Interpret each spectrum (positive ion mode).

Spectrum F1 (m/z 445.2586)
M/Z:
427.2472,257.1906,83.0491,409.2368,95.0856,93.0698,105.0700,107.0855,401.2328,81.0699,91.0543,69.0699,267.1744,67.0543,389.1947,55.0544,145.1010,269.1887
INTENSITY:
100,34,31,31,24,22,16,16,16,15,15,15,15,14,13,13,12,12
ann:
C26H35O5+,C18H25O+,C5H7O+,C26H33O4+,C7H11+,C7H9+,C8H9+,C8H11+,C24H33O5+,C6H9+,C7H7+,C5H9+,C19H23O+,C5H7+,C22H29O6+,C4H7+,C11H13+,C19H25O+
Assignment: Ion formula C26H37O6+; adduct and structure open. (p = 0.98). Elutes at 5.9 min.

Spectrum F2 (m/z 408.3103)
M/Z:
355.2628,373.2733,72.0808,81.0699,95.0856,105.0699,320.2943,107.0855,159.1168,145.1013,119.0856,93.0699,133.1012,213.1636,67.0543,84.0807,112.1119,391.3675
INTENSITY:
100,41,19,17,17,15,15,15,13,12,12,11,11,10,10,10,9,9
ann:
C24H35O2+,C24H37O3+,-,C6H9+,C7H11+,C8H9+,C21H38NO+,C8H11+,C12H15+,C11H13+,C9H11+,C7H9+,C10H13+,C16H21+,C5H7+,-,-,-
Assignment: Ion formula C24H42NO4+; adduct and structure open. Likely class: Steroids and steroid derivatives. (p = 1.00). Elutes at 5.9 min.

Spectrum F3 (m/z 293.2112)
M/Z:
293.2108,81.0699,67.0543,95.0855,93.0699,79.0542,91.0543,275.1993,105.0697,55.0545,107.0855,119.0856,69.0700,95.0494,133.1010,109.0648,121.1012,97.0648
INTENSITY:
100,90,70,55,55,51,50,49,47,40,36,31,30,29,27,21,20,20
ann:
C18H29O3+ (precursor),C6H9+,C5H7+,C7H11+,C7H9+,C6H7+,C7H7+,C18H27O2+,C8H9+,C4H7+,C8H11+,C9H11+,C5H9+,C6H7O+,C10H13+,C7H9O+,C9H13+,C6H9O+
Assignment: Ion formula C18H29O3+; adduct and structure open. Likely class: Fatty Acyls. (p = 1.00). Elutes at 5.9 min.

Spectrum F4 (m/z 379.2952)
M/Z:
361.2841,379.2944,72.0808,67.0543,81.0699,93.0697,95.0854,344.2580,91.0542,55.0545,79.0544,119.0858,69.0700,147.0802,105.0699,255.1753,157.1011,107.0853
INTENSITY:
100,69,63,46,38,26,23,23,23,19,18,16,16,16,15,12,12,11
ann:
C22H37N2O2+,C22H39N2O3+ (precursor),C4H10N+,C5H7+,C6H9+,C7H9+,C7H11+,C22H34NO2+,C7H7+,C4H7+,C6H7+,C9H11+,C5H9+,C10H11O+,C8H9+,-,C12H13+,C8H11+
Assignment: Ion C22H39N2O3+, likely [M+H]+ of C22H38N2O3; structure open. (p = 0.71). Elutes at 5.9 min.

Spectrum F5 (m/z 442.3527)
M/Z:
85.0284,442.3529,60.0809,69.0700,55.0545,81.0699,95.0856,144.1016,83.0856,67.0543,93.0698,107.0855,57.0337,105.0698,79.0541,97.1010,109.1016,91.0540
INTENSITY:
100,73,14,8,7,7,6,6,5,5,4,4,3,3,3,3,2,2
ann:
C4H5O2+,C25H48NO5+ (precursor),C3H10N+,C5H9+,C4H7+,C6H9+,C7H11+,C7H14NO2+,C6H11+,C5H7+,-,-,-,-,-,-,-,-
Assignment: acylcarnitine; CAR 18:1;O; C25H47NO5; [M+H]+. Elutes at 6.0 min.

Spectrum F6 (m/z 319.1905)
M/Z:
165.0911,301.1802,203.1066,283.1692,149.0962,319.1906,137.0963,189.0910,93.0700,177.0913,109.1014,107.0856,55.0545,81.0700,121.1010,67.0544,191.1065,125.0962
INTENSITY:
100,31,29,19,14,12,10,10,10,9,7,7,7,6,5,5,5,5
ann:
C10H13O2+,C19H25O3+,C13H15O2+,C19H23O2+,C10H13O+,C19H27O4+ (precursor),C9H13O+,C12H13O2+,C7H9+,C11H13O2+,C8H13+,C8H11+,C4H7+,C6H9+,C9H13+,C5H7+,C12H15O2+,C8H13O+
Assignment: Ion formula C19H27O4+; adduct and structure open. (p = 1.00). Elutes at 6.0 min.

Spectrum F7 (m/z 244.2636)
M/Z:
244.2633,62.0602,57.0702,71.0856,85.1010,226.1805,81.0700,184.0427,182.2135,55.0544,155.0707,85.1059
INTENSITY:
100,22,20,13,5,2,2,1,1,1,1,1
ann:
C15H34NO+ (precursor),C2H8NO+,C4H9+,C5H11+,C6H13+,-,C6H9+,-,-,C4H7+,-,-
Assignment: Ion C15H34NO+, likely [M+H]+ of C15H33NO; structure open. (p = 0.98). Elutes at 6.0 min.
Possible structures for C15H33NO [M+H]+ (probability): 16% 2-(tridecan-2-ylamino)ethanol, CCCCCCCCCCCC(C)NCCO; 84% none of these

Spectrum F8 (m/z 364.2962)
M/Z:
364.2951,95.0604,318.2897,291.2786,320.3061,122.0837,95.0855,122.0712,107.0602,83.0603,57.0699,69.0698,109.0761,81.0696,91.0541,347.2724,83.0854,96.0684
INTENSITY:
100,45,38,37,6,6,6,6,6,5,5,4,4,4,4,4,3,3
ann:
C21H38N3O2+ (precursor),C5H7N2+,C20H36N3+,C19H35N2+,C20H38N3+,C7H10N2+•,C7H11+,C6H8N3+,C6H7N2+,C4H7N2+,C4H9+,C5H9+,C6H9N2+,C6H9+,C7H7+,-,C6H11+,-
Assignment: Ion formula probably C21H38N3O2+. (p = 0.71). Elutes at 6.0 min.
Possible structures for C21H37N3O2 [M+H]+ (probability): 12% CCCCCCCCCCCCCCC1NC(C(=O)O)Cc2[nH]cnc21 (in silico); 88% none of these

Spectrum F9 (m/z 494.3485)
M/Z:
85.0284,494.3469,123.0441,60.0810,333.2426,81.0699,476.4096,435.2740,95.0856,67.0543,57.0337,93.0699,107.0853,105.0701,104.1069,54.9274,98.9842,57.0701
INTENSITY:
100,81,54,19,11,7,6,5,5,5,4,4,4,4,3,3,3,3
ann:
C4H5O2+,C28H48NO6+ (precursor),C7H7O2+,C3H10N+,C21H33O3+,C6H9+,-,C25H39O6+,C7H11+,C5H7+,C3H5O+,C7H9+,C8H11+,-,-,-,-,-
Assignment: [M+H]+ of CAR 21:4;O2, C28H47NO6 (rule-based lipid annotation). Elutes at 6.0 min.

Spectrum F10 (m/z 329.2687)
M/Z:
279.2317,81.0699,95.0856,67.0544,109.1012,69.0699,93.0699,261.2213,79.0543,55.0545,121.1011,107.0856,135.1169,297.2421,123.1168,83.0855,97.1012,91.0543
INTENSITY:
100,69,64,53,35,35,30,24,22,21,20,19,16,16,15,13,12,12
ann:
C18H31O2+,C6H9+,C7H11+,C5H7+,C8H13+,C5H9+,C7H9+,C18H29O+,C6H7+,C4H7+,C9H13+,C8H11+,C10H15+,C18H33O3+,C9H15+,C6H11+,C7H13+,C7H7+
Assignment: Ion C19H37O4+, likely [M+H]+ of C19H36O4; structure open. (p = 0.87). Elutes at 6.1 min.

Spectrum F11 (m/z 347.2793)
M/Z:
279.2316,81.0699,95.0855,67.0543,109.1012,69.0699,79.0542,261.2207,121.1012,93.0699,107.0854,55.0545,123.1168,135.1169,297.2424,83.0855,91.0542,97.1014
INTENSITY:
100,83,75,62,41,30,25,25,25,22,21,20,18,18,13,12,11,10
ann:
C18H31O2+,C6H9+,C7H11+,C5H7+,C8H13+,C5H9+,C6H7+,C18H29O+,C9H13+,C7H9+,C8H11+,C4H7+,C9H15+,C10H15+,C18H33O3+,C6H11+,C7H7+,C7H13+
Assignment: Ion C19H39O5+, likely [M+H]+ of C19H38O5; structure open. Likely class: Fatty Acyls. (p = 0.97). Elutes at 6.1 min.
Possible structures for C19H38O5 [M+H]+ (probability): 4% methyl 9,10,18-trihydroxyoctadecanoate, COC(=O)CCCCCCCC(O)C(O)CCCCCCCCO; 4% 9,18-dihydroxy-10-methoxyoctadecanoic acid, COC(CCCCCCCCO)C(O)CCCCCCCC(=O)O; 4% 10,18-dihydroxy-9-methoxyoctadecanoic acid, COC(CCCCCCCC(=O)O)C(O)CCCCCCCCO; 88% none of these

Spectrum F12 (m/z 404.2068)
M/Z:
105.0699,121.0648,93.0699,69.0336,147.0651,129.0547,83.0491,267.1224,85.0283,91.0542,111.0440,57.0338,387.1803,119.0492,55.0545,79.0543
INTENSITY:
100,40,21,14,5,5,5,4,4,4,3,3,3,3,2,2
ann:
C8H9+,C8H9O+,C7H9+,C4H5O+,C6H11O4+,C6H9O3+,C5H7O+,C14H19O5+,-,-,-,-,-,-,-,-
Assignment: Ion C22H30NO6+, likely [M+NH4]+ of C22H26O6; structure open. (p = 0.97). Elutes at 6.1 min.
Possible structures for C22H26O6 [M+NH4]+ (probability): 47% Cc1ccc(C2OC3COC(c4ccc(C)cc4)OC3C(C(O)CO)O2)cc1; 9% Cc1ccc(C2OCC(C(O)C(O)C3COC(c4ccc(C)cc4)O3)O2)cc1; 4% Cc1ccccc1C1OC2COC(c3ccccc3C)OC2C(C(O)CO)O1; 3% Cc1ccc(C2OCC(C3OC(c4ccc(C)cc4)OC3C(O)CO)O2)cc1; 37% none of these

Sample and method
Source: Mus musculus
Acquired on: Q Exactive
Material: feces
Strain: C57BL/6J
Method: Q Exactive
Study: Hyperglycemic Gut Antibiotic Resilience
Tags: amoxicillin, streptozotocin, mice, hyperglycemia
